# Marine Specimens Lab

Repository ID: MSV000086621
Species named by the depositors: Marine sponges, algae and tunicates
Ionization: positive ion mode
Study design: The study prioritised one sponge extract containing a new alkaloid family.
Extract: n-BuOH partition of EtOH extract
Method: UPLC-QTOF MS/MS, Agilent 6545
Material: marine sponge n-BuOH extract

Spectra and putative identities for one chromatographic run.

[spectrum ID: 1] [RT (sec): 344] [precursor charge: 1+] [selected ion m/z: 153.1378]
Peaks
[54.0376, 5]
[55.0553, 99] C4H7+ (loss of C5H10N2)
[58.0664, 53] C3H8N+ (loss of C6H9N)
[67.0510, 13]
[68.0359, 36]
[68.0498, 10] C4H6N+ (loss of C5H11N)
[69.0733, 48]
[80.0471, 15]
[83.0617, 26] C4H7N2+ (loss of C5H10)
[84.0703, 10]
[94.0645, 24] C6H8N+ (loss of C3H9N)
[96.0671, 44]
[96.0803, 100] C6H10N+ (loss of C3H7N)
[97.0762, 32] C5H9N2+ (loss of C4H8)
[98.0843, 41]
[111.0892, 90]
[112.0993, 24]
[124.1122, 14] C8H14N+ (loss of CH3N)
[125.1068, 8] C7H13N2+ (loss of C2H4)
[137.1043, 20]
[138.1096, 17]
[153.1347, 21]
//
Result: The ion is C9H17N2+.

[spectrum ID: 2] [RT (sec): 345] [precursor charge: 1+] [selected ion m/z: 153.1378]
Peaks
[54.0315, 16]
[55.0402, 16]
[55.0538, 100] C4H7+ (loss of C5H10N2)
[68.0479, 14] C4H6N+ (loss of C5H11N)
[69.0699, 48] C5H9+ (loss of C4H8N2)
[79.0569, 24]
[81.0584, 14]
[84.0652, 12]
[96.0822, 87] C6H10N+ (loss of C3H7N)
[97.0824, 25]
[98.0823, 10]
[109.0721, 12]
[111.0922, 26] C6H11N2+ (loss of C3H6)
[124.1000, 15]
[125.1055, 13]
[137.1049, 34]
[151.1300, 5]
[153.1361, 23]
//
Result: C9H16N2, [M+H]+: 1,8-Diazabicyclo[5.4.0]undec-7-ene or an isomer (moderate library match). C1CCC2=NCCCN2CC1

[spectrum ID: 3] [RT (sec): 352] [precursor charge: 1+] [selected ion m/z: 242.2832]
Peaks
[57.0705, 100] C4H9+
[58.0723, 18]
[92.0500, 24]
[100.1140, 16]
[134.0646, 4]
[138.1273, 11]
//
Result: The ion is C16H36N+.

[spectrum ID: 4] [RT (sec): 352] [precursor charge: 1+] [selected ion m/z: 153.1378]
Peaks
[53.0444, 3]
[54.0339, 41] C3H4N+ (loss of C6H13N)
[55.0540, 100] C4H7+ (loss of C5H10N2)
[56.0476, 10]
[67.0418, 19]
[68.0533, 8]
[69.0724, 10]
[79.0559, 4]
[80.0557, 5]
[82.0638, 18] C5H8N+ (loss of C4H9N)
[84.0660, 46]
[84.0777, 23]
[85.0728, 4]
[96.0799, 36] C6H10N+ (loss of C3H7N)
[98.0828, 45]
[99.0776, 13]
[110.0939, 11]
[111.0922, 25] C6H11N2+ (loss of C3H6)
[112.0965, 29]
[123.0924, 4] C7H11N2+ (loss of C2H6)
[125.1065, 33] C7H13N2+ (loss of C2H4)
[137.1032, 6]
[153.1400, 12] C9H17N2+ (precursor)
//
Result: The ion is C9H17N2+.

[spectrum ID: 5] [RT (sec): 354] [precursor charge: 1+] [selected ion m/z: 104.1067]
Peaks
[51.0194, 15]
[58.0653, 100] C3H8N+ (loss of C2H6O)
[60.0791, 16]
[65.0379, 12]
//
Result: The ion is C5H14NO+. Likely class: Organonitrogen compounds.

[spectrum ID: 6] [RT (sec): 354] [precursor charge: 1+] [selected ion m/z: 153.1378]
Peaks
[54.0313, 18]
[55.0523, 43]
[68.0504, 10] C4H6N+ (loss of C5H11N)
[69.0691, 100] C5H9+ (loss of C4H8N2)
[70.0496, 7]
[77.0375, 12]
[79.0533, 8] C6H7+ (loss of C3H10N2)
[81.0533, 27]
[82.0519, 19]
[83.0600, 17] C4H7N2+ (loss of C5H10)
[84.0695, 8]
[96.0798, 78] C6H10N+ (loss of C3H7N)
[97.0764, 8] C5H9N2+ (loss of C4H8)
[98.0820, 30]
[109.0753, 15] C6H9N2+ (loss of C3H8)
[111.0911, 81] C6H11N2+ (loss of C3H6)
[137.1034, 7]
[153.1407, 28]
//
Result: Formula C9H16N2, ion [M+H]+. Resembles 1,8-Diazabicyclo[5.4.0]undec-7-ene (C1CCC2=NCCCN2CC1) but not peak for peak; possibly an isomer.

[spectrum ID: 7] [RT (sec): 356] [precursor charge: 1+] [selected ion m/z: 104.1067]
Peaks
[56.0497, 9] C3H6N+ (loss of C2H8O)
[58.0654, 100] C3H8N+ (loss of C2H6O)
[59.0675, 17]
[80.0469, 13]
[104.1068, 15] C5H14NO+ (precursor)
//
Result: The ion is C5H14NO+.

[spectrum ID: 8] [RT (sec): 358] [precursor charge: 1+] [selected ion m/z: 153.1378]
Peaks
[54.0319, 33]
[55.0539, 58] C4H7+ (loss of C5H10N2)
[56.0501, 30] C3H6N+ (loss of C6H11N)
[68.0507, 6] C4H6N+ (loss of C5H11N)
[69.0689, 64] C5H9+ (loss of C4H8N2)
[77.0409, 13]
[83.0600, 11] C4H7N2+ (loss of C5H10)
[84.0668, 29]
[94.0666, 16]
[96.0799, 100] C6H10N+ (loss of C3H7N)
[97.0748, 13] C5H9N2+ (loss of C4H8)
[98.0837, 44]
[111.0958, 51]
[123.0923, 18] C7H11N2+ (loss of C2H6)
[125.1067, 15] C7H13N2+ (loss of C2H4)
[153.1358, 24]
//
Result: C9H16N2, [M+H]+: 1,8-Diazabicyclo[5.4.0]undec-7-ene or an isomer (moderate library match). N12CCCCCC1=NCCC2

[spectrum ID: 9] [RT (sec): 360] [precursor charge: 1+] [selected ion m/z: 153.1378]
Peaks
[55.0543, 100] C4H7+ (loss of C5H10N2)
[57.0534, 14]
[69.0417, 11]
[69.0699, 25] C5H9+ (loss of C4H8N2)
[77.0353, 5]
[81.0582, 25]
[82.0648, 11] C5H8N+ (loss of C4H9N)
[84.0672, 75]
[85.0823, 19]
[86.0587, 14]
[95.0607, 12] C5H7N2+ (loss of C4H10)
[96.0780, 67]
[97.0760, 64] C5H9N2+ (loss of C4H8)
[98.0840, 47]
[111.0893, 72]
[112.0986, 11]
[137.1106, 8]
[153.1401, 41] C9H17N2+ (precursor)
//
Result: The ion is C9H17N2+.

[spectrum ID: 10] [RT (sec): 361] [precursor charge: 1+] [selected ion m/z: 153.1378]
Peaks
[55.0538, 100] C4H7+ (loss of C5H10N2)
[56.0486, 32] C3H6N+ (loss of C6H11N)
[56.0576, 23]
[67.0534, 9]
[68.0482, 7] C4H6N+ (loss of C5H11N)
[69.0703, 49] C5H9+ (loss of C4H8N2)
[78.0327, 2]
[80.0464, 13]
[81.0457, 10]
[81.0562, 21]
[83.0606, 18] C4H7N2+ (loss of C5H10)
[84.0684, 10]
[95.0576, 7]
[96.0794, 63] C6H10N+ (loss of C3H7N)
[97.0762, 34] C5H9N2+ (loss of C4H8)
[98.0827, 68]
[109.0763, 3] C6H9N2+ (loss of C3H8)
[111.0929, 16] C6H11N2+ (loss of C3H6)
[122.0873, 8]
[123.0875, 5]
[125.1073, 31] C7H13N2+ (loss of C2H4)
[137.1033, 7]
[153.1395, 34] C9H17N2+ (precursor)
//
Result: Level 3: C9H16N2 | [M+H]+ | 1,8-Diazabicyclo[5.4.0]undec-7-ene or isomer | C1CCC2=NCCCN2CC1

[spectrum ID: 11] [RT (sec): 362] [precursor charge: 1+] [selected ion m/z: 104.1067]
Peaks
[51.0219, 6]
[53.0408, 23]
[56.0489, 9] C3H6N+ (loss of C2H8O)
[57.0591, 4]
[58.0657, 100] C3H8N+ (loss of C2H6O)
[60.0811, 12] C3H10N+ (loss of C2H4O)
[74.9194, 3]
//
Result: The ion is C5H14NO+.

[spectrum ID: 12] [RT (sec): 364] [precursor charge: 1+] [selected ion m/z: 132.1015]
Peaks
[51.9422, 7]
[57.9359, 13]
[58.0654, 100] C3H8N+ (loss of C3H6O2)
[59.0677, 13]
[63.9260, 3]
[72.9348, 6]
[73.0017, 4]
[74.9219, 4]
[90.9021, 5]
[93.0564, 4]
[100.9351, 4]
[104.9660, 6]
//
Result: Likely formula C6H13NO2 ([M+H]+, ion C6H14NO2+).

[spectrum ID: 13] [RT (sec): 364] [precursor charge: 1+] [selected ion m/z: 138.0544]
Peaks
[51.0224, 27] C4H3+ (loss of C3H5NO2)
[52.0314, 40]
[53.0387, 40] C4H5+ (loss of C3H3NO2)
[55.9341, 72]
[56.9358, 8]
[57.9328, 7]
[59.9541, 10]
[65.0392, 73] C5H5+ (loss of C2H3NO2)
[66.0335, 32] C4H4N+ (loss of C3H4O2)
[66.0427, 17]
[67.0517, 13]
[77.0293, 10]
[78.0335, 100] C5H4N+ (loss of C2H4O2)
[79.0420, 68]
[80.0468, 20]
[81.9355, 21]
[82.0512, 3]
[89.0376, 3]
[91.0369, 12]
[92.0495, 41] C6H6N+ (loss of CH2O2)
[93.0347, 3]
[93.0593, 22]
[94.0633, 48]
[109.9449, 5]
//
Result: The ion is C7H8NO2+.

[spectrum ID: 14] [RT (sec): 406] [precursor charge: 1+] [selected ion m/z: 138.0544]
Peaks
[51.0221, 9] C4H3+ (loss of C3H5NO2)
[52.0308, 24]
[52.9467, 12]
[53.0387, 20] C4H5+ (loss of C3H3NO2)
[55.9342, 89]
[57.9351, 11]
[58.0668, 6]
[60.9854, 12]
[65.0389, 100] C5H5+ (loss of C2H3NO2)
[66.0333, 14] C4H4N+ (loss of C3H4O2)
[66.0480, 4]
[67.0395, 10]
[67.0551, 14] C5H7+ (loss of C2HNO2)
[72.9361, 11]
[77.0380, 8] C6H5+ (loss of CH3NO2)
[78.0349, 41] C5H4N+ (loss of C2H4O2)
[79.0412, 31]
[81.0534, 14]
[81.9385, 18]
[82.0511, 5]
[82.0654, 7] C5H8N+ (loss of C2O2)
[82.9366, 7]
[92.0496, 29] C6H6N+ (loss of CH2O2)
[93.0566, 16]
[94.0679, 19]
[102.9420, 6]
[109.9406, 5]
[130.9474, 4]
//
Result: The ion is C7H8NO2+. Likely class: Pyridines and derivatives.

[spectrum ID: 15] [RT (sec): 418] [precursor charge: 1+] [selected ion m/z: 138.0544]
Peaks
[50.0141, 17]
[51.0225, 55] C4H3+ (loss of C3H5NO2)
[52.0195, 11] C3H2N+ (loss of C4H6O2)
[52.0301, 40]
[53.0384, 24] C4H5+ (loss of C3H3NO2)
[55.9342, 55]
[56.0476, 18]
[56.9629, 31]
[58.0534, 11]
[60.9850, 39]
[65.0389, 100] C5H5+ (loss of C2H3NO2)
[66.0330, 51] C4H4N+ (loss of C3H4O2)
[66.0430, 15]
[67.0533, 9] C5H7+ (loss of C2HNO2)
[70.9417, 6]
[72.9386, 4]
[77.0417, 4]
[78.0341, 53] C5H4N+ (loss of C2H4O2)
[79.0410, 25]
[81.9367, 35]
[82.0510, 5]
[92.0481, 52] C6H6N+ (loss of CH2O2)
[93.0564, 14]
[95.0701, 12]
[120.9530, 7]
[123.0694, 14]
[124.0381, 14] C6H6NO2+ (loss of CH2)
//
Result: The ion is C7H8NO2+. Likely class: Pyridines and derivatives.
